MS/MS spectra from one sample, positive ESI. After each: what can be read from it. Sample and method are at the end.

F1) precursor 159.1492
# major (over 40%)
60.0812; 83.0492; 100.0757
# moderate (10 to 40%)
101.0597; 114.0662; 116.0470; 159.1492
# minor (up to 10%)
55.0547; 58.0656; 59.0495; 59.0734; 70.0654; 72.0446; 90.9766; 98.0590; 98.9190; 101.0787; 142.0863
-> Main product ions: 100.0757 C5H10NO+, 83.0492 C5H7O+, 70.0654 C4H8N+, 60.0812 C3H10N+, 58.0656 C3H8N+, 55.0547 C4H7+. The ion is C8H19N2O+. (p = 1.00). Retention time: 0.3 min.
Chance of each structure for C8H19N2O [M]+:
0.12 CC(CC(N)=O)C[N+](C)(C)C (in silico)
0.08 (5-amino-5-oxopentyl)-trimethylazanium, C[N+](C)(C)CCCCC(N)=O
0.06 (5-amino-5-oxopentan-2-yl)-trimethylazanium, CC(CCC(N)=O)[N+](C)(C)C
0.74 not listed

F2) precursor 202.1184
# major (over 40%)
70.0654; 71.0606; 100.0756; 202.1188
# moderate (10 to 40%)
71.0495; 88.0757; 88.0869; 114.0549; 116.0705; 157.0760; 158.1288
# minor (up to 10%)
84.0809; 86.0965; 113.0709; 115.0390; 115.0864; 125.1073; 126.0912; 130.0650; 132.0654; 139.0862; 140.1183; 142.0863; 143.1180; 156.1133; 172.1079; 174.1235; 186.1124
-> The ion is C8H16N3O3+. (p = 1.00). Retention time: 0.4 min.
Chance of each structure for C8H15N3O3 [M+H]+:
0.26 5-(3,3'-dimethylguanidino)-2-oxopentanoate, CN=C(NC)NCCCC(=O)C(=O)O
0.16 2-Oxo-5-(3,3-dimethylguanidine-1-yl)pentanoic acid, CN(C)C(N)=NCCCC(=O)C(=O)O
0.58 not listed

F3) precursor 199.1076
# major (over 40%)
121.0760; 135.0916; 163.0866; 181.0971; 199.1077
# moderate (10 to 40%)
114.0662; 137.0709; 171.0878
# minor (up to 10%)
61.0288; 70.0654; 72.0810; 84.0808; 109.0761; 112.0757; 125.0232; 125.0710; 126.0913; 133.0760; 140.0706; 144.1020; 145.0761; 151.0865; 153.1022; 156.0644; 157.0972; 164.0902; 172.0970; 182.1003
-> Likely formula C9H14N2O3 ([M+H]+, ion C9H15N2O3+). Class: Diazines. (p = 0.97). Retention time: 0.5 min.
Chance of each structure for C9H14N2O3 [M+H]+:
0.26 2-Methyl-3-(2',3',4'-trihydroxybutyl)pyrazine, Cc1nccnc1CC(O)C(O)CO
0.22 4-(6-methylpyrazin-2-yl)butane-1,2,3-triol, Cc1cncc(CC(O)C(O)CO)n1
0.52 not listed

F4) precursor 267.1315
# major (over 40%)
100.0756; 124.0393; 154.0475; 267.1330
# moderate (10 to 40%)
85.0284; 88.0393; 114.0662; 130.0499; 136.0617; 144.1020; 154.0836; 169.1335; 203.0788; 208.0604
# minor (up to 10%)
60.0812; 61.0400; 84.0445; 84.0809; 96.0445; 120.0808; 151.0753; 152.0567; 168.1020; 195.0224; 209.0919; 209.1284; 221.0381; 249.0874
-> Main product ions: 154.0475 C5H9NNaO3+, 124.0393 C6H6NO2+, 100.0756 C5H10NO+. Likely formula C11H20N2O4 ([M+Na]+, ion C11H20N2NaO4+). Class: Carboxylic acids and derivatives. (p = 0.92). Retention time: 0.5 min.

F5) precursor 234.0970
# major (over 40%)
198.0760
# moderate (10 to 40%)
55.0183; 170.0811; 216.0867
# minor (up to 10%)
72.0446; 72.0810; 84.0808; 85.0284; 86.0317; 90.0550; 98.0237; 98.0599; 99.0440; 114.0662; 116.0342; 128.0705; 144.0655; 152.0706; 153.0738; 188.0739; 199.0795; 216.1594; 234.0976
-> Main product ions: 198.0760 C9H12NO4+, 170.0811 C8H12NO3+, 55.0183 C3H3O+. Likely formula C9H15NO6 ([M+H]+, ion C9H16NO6+). Class: Carboxylic acids and derivatives. (p = 0.98). Retention time: 0.5 min.
Chance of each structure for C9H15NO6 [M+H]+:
0.50 CC(C)(C(=O)O)C(O)C(=O)NCCC(=O)O
0.50 not listed

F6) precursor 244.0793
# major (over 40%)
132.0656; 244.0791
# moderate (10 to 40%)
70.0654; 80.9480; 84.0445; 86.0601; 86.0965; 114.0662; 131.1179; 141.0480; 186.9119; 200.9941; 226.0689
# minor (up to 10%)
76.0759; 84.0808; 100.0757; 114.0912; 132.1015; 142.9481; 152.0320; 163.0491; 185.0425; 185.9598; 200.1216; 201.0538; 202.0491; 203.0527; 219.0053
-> Likely formula C8H15NO6 ([M+Na]+, ion C8H15NNaO6+). (p = 0.92). Retention time: 0.3 min.
Chance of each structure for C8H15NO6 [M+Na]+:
0.06 N-acetylglucosamine, CC(=O)NC1C(O)OC(CO)C(O)C1O
0.06 N-Acetyl-D-Mannosamine, CC(=O)NC(C=O)C(O)C(O)C(O)CO
0.03 2-amino-5-(1,3-dihydroxypropan-2-yloxy)-5-oxopentanoic acid, NC(CCC(=O)OC(CO)CO)C(=O)O
0.85 not listed

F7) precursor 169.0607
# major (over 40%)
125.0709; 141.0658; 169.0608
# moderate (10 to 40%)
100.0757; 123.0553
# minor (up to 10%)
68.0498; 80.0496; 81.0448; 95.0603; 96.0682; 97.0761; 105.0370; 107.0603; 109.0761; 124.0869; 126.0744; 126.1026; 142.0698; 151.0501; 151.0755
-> Likely formula C7H8N2O3 ([M+H]+, ion C7H9N2O3+). Class: Diazines. (p = 0.97). Retention time: 0.4 min.

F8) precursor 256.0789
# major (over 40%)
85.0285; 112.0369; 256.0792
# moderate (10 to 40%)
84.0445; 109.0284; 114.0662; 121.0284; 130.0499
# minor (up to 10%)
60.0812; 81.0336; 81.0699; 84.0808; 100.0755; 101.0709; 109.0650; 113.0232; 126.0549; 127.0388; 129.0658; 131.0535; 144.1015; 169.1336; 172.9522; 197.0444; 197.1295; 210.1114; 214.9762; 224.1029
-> Likely formula C9H15NO6 ([M+Na]+, ion C9H15NNaO6+). Class: Carboxylic acids and derivatives. Another ion of the same compound would help confirm this. (p = 0.92). Retention time: 0.5 min.

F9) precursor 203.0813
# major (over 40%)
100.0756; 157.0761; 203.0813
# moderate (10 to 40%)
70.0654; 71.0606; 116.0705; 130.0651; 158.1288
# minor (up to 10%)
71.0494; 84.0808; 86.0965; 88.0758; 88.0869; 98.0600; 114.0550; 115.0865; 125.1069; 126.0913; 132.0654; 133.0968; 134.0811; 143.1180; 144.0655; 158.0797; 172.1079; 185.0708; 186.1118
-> Fragments: 157.0761 C10H9N2+, 130.0651 C9H8N+. The ion is C11H11N2O2+. (p = 0.99). Retention time: 0.4 min.

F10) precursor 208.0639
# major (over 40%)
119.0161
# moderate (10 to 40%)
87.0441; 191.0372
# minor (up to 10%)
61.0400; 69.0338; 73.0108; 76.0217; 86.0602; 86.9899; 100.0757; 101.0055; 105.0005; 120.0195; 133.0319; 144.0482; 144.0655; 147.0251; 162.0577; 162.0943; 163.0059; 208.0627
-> The ion is C7H14NO4S+. Class: Carboxylic acids and derivatives. (p = 1.00). Retention time: 0.4 min.

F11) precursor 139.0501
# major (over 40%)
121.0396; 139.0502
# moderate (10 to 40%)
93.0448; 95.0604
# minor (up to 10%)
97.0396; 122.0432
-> C6H6N2O2, seen as [M+H]+. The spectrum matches Urocanic acid, O=C(O)C=Cc1cnc[nH]1 (MSI level 2). (Azoles). Retention time: 0.3 min.

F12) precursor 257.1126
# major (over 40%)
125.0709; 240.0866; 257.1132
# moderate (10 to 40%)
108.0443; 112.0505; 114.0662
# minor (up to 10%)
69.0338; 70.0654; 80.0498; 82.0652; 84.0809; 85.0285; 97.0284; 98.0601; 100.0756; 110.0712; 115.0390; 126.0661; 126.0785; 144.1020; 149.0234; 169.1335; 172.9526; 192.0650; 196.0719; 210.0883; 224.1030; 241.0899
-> Likely formula C11H16N2O5 ([M+H]+, ion C11H17N2O5+). (p = 0.81). Retention time: 0.4 min.
Chance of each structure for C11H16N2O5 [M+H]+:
0.45 1-(beta-Ribofuranosyl)-1,4-dihydronicotinamide, NC(=O)C1=CN(C2OC(CO)C(O)C2O)C=CC1
0.55 not listed

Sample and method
Organism: Homo sapiens
Mass spectrometer: Q Exactive
Preparation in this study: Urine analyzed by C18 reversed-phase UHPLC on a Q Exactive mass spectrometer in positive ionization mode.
Method: C18 RP-UHPLC positive mode, Q Exactive
Clinical group: healthy
Material: urine
Study: SEED Grants - - Urine
Accession: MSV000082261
